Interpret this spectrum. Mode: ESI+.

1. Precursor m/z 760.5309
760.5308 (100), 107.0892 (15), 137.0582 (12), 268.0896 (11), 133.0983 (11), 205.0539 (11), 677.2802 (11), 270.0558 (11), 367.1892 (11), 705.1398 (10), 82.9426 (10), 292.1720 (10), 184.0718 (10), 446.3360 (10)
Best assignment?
[M+H]+ of PC O-36:8, C44H74NO7P (rule-based lipid annotation). Observed at 570 s.

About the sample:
Organism listed for the study: Porites
Instrument: maXis
Method: maXis QTOF
Data set: Coral Interface Metabolomics
